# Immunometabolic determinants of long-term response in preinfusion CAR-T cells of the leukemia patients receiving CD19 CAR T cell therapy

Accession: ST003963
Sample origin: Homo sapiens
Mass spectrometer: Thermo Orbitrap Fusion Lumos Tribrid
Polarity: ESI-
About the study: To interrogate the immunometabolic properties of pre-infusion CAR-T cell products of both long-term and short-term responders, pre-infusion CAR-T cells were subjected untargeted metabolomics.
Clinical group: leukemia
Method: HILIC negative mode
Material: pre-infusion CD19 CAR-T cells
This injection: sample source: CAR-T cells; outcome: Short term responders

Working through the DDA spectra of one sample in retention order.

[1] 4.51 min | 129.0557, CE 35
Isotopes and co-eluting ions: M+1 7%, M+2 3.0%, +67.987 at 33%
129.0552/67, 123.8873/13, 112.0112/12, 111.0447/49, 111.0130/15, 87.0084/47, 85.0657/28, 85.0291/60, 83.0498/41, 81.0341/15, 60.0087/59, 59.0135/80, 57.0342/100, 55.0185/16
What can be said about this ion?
The ion is C6H9O3-.
Peaks: 55.0185 C3H3O- (C3H6O2 lost) | 57.0342 C3H5O- (C3H4O2 lost) | 59.0135 C2H3O2- (C4H6O lost) | 81.0341 C5H5O- (CH4O2 lost) | 83.0498 C5H7O- (CH2O2 lost) | 85.0291 C4H5O2- (C2H4O lost) | 85.0657 C5H9O- (CO2 lost) | 87.0084 C3H3O3- (C3H6 lost) | 111.0447 C6H7O2- (H2O lost) | 129.0552 C6H9O3- precursor

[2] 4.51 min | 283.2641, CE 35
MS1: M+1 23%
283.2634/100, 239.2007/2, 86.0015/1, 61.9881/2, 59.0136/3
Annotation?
The ion is C18H35O2-.
Peaks: 59.0136 C2H3O2- | 239.2007 C15H27O2- (C3H8 lost) | 283.2634 C18H35O2- precursor

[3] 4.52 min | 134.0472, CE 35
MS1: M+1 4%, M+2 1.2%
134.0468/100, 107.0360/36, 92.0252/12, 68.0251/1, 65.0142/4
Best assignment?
Adenine, Nc1nc[nH]c2ncnc1-2; C5H5N5, [M-H]-. No standard was run.
Peaks: 65.0142 C3HN2- (C2H3N3 lost) | 92.0252 C4H2N3- (CH2N2 lost) | 107.0360 C4H3N4- (HCN lost) | 134.0468 C5H4N5- precursor
Structure candidates for C5H5N5 [M-H]-, most likely first: 0.95 Adenine, Nc1nc[nH]c2ncnc1-2 | 0.05 something else

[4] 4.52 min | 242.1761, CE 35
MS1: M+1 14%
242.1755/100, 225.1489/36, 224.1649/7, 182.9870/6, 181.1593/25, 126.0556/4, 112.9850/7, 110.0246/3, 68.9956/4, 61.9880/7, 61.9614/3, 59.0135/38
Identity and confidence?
The ion is C13H24NO3-. Likely class: Fatty Acyls.
Peaks: 59.0135 C2H3O2- | 110.0246 C5H4NO2- | 126.0556 C6H8NO2- | 181.1593 C12H21O- (CH3NO2 lost) | 224.1649 C13H22NO2- (H2O lost) | 225.1489 C13H21O3- (NH3 lost) | 242.1755 C13H24NO3- precursor

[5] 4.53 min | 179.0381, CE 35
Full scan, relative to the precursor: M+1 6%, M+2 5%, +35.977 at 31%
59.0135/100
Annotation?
Best ion formula, uncertain: C6H11O4S-.
Peaks: 59.0135 C2H3O2-

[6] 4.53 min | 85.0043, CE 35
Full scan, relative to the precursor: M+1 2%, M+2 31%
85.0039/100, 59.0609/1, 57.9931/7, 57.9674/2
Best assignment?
C2HN2O2-; most likely C2H2N2O2 as [M-H]-. No structure assigned.
Peaks: 57.9931 CNO2- (HCN lost) | 85.0039 C2HN2O2- precursor
Structure candidates for C2H2N2O2 [M-H]-, most likely first: 0.14 1-cyano-N-hydroxyformamide, N#CC(=O)NO | 0.86 something else

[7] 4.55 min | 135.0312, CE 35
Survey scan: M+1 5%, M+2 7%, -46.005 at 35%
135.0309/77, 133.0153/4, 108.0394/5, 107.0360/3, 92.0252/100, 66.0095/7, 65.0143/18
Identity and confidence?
The ion is C5H3N4O-. Likely class: Imidazopyrimidines.
Peaks: 65.0143 C3HN2- (C2H2N2O lost) | 92.0252 C4H2N3- (HNCO lost) | 135.0309 C5H3N4O- precursor

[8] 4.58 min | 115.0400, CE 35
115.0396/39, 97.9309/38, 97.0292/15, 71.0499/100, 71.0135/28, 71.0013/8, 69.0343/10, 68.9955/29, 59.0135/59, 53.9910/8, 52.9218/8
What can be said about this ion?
The ion is C5H7O3-.
Peaks: 59.0135 C2H3O2- (C3H4O lost) | 69.0343 C4H5O- (CH2O2 lost) | 71.0135 C3H3O2- (C2H4O lost) | 71.0499 C4H7O- (CO2 lost) | 97.0292 C5H5O2- (H2O lost) | 115.0396 C5H7O3- precursor

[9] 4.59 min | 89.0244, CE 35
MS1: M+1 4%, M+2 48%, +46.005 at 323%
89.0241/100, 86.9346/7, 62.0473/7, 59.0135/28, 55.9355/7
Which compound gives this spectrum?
C3H5O3-; most likely C3H6O3 as [M-H]-. No structure assigned.
Peaks: 59.0135 C2H3O2- (CH2O lost) | 89.0241 C3H5O3- precursor
Structure candidates for C3H6O3 [M-H]-, most likely first: 0.36 3-hydroxypropionic acid, O=C(O)CCO | 0.13 Methoxyacetic acid, COCC(=O)O | 0.08 cyclopropane-1,1,2-triol, OC1CC1(O)O | 0.43 something else

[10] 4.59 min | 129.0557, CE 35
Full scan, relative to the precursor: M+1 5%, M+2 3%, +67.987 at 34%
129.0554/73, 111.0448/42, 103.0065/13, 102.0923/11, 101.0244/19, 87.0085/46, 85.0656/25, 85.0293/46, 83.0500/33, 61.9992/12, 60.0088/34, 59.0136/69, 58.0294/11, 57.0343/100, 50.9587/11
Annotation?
The ion is C6H9O3-.
Peaks: 57.0343 C3H5O- (C3H4O2 lost) | 59.0136 C2H3O2- (C4H6O lost) | 83.0500 C5H7O- (CH2O2 lost) | 85.0293 C4H5O2- (C2H4O lost) | 85.0656 C5H9O- (CO2 lost) | 87.0085 C3H3O3- (C3H6 lost) | 101.0244 C4H5O3- (C2H4 lost) | 111.0448 C6H7O2- (H2O lost) | 129.0554 C6H9O3- precursor

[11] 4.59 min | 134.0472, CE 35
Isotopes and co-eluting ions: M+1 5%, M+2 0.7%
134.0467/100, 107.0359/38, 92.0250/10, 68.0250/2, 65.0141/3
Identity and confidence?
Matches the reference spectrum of Adenine. Formula C5H5N5, ion [M-H]-, structure Nc1ncnc2[nH]cnc12. Class: Organoheterocyclic compounds / Imidazopyrimidines.
Peaks: 65.0141 C3HN2- (C2H3N3 lost) | 92.0250 C4H2N3- (CH2N2 lost) | 107.0359 C4H3N4- (HCN lost) | 134.0467 C5H4N5- precursor

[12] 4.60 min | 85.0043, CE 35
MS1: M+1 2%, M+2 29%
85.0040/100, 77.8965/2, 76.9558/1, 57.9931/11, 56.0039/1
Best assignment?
C2HN2O2-; most likely C2H2N2O2 as [M-H]-. No structure assigned.
Peaks: 57.9931 CNO2- (HCN lost) | 85.0040 C2HN2O2- precursor
Structure candidates for C2H2N2O2 [M-H]-, most likely first: 0.14 1-cyano-N-hydroxyformamide, N#CC(=O)NO | 0.86 something else

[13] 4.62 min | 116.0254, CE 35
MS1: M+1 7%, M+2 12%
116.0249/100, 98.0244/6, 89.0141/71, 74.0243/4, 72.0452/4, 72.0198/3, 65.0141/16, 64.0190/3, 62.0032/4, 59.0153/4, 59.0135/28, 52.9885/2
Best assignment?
C6H2N3-; most likely C6H3N3 as [M-H]-. No structure assigned.
Peaks: 62.0032 C4N- (C2H2N2 lost) | 116.0249 C6H2N3- precursor
Structure candidates for C6H3N3 [M-H]-, most likely first: 0.12 prop-2-ene-1,1,3-tricarbonitrile, N#CC=CC(C#N)C#N | 0.11 1H-pyrrole-3,4-dicarbonitrile, N#Cc1c[nH]cc1C#N | 0.03 1H-pyrrole-2,4-dicarbonitrile, N#Cc1c[nH]c(C#N)c1 | 0.74 something else

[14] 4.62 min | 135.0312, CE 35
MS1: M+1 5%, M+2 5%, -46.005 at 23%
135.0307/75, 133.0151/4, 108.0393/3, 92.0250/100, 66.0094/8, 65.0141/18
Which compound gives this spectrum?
The ion is C5H3N4O-. Likely class: Imidazopyrimidines.
Peaks: 65.0141 C3HN2- (C2H2N2O lost) | 92.0250 C4H2N3- (HNCO lost) | 135.0307 C5H3N4O- precursor

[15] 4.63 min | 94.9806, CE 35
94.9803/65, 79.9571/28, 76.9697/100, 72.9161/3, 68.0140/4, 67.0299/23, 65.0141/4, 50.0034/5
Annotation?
The ion is CH3O3S-. May be an in-source fragment.
Peaks: 76.9697 CHO2S- (H2O lost) | 94.9803 CH3O3S- precursor

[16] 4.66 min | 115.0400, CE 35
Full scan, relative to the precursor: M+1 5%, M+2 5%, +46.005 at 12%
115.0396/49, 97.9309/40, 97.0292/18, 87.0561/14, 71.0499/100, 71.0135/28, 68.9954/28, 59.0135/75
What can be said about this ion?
The ion is C5H7O3-.
Peaks: 59.0135 C2H3O2- (C3H4O lost) | 71.0135 C3H3O2- (C2H4O lost) | 71.0499 C4H7O- (CO2 lost) | 97.0292 C5H5O2- (H2O lost) | 115.0396 C5H7O3- precursor

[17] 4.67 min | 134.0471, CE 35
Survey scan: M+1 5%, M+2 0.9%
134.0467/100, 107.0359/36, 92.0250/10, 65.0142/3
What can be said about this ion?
Putatively Adenine (C5H5N5, [M-H]-): Nc1ncnc2[nH]cnc12. (Imidazopyrimidines).
Peaks: 65.0142 C3HN2- (C2H3N3 lost) | 92.0250 C4H2N3- (CH2N2 lost) | 107.0359 C4H3N4- (HCN lost) | 134.0467 C5H4N5- precursor

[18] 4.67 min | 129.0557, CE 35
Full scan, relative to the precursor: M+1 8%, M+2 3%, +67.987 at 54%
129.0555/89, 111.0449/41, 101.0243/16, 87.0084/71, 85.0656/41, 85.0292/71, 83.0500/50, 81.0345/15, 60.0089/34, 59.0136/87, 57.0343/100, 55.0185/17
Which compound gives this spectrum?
The ion is C6H9O3-.
Peaks: 55.0185 C3H3O- (C3H6O2 lost) | 57.0343 C3H5O- (C3H4O2 lost) | 59.0136 C2H3O2- (C4H6O lost) | 81.0345 C5H5O- (CH4O2 lost) | 83.0500 C5H7O- (CH2O2 lost) | 85.0292 C4H5O2- (C2H4O lost) | 85.0656 C5H9O- (CO2 lost) | 87.0084 C3H3O3- (C3H6 lost) | 101.0243 C4H5O3- (C2H4 lost) | 111.0449 C6H7O2- (H2O lost) | 129.0555 C6H9O3- precursor

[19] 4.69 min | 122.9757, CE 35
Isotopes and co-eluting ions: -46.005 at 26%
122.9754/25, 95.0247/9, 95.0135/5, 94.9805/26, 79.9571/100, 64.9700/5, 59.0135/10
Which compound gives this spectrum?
The ion is C2H3O4S-. Likely class: Organic sulfonic acids and derivatives.
Peaks: 59.0135 C2H3O2- (O2S lost) | 64.9700 HO2S- (C2H2O2 lost) | 94.9805 CH3O3S- (CO lost) | 122.9754 C2H3O4S- precursor

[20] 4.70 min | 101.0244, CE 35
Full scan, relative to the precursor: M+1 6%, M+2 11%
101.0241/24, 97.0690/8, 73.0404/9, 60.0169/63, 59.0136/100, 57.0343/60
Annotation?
The ion is C4H5O3-.
Peaks: 57.0343 C3H5O- (CO2 lost) | 59.0136 C2H3O2- (C2H2O lost) | 101.0241 C4H5O3- precursor
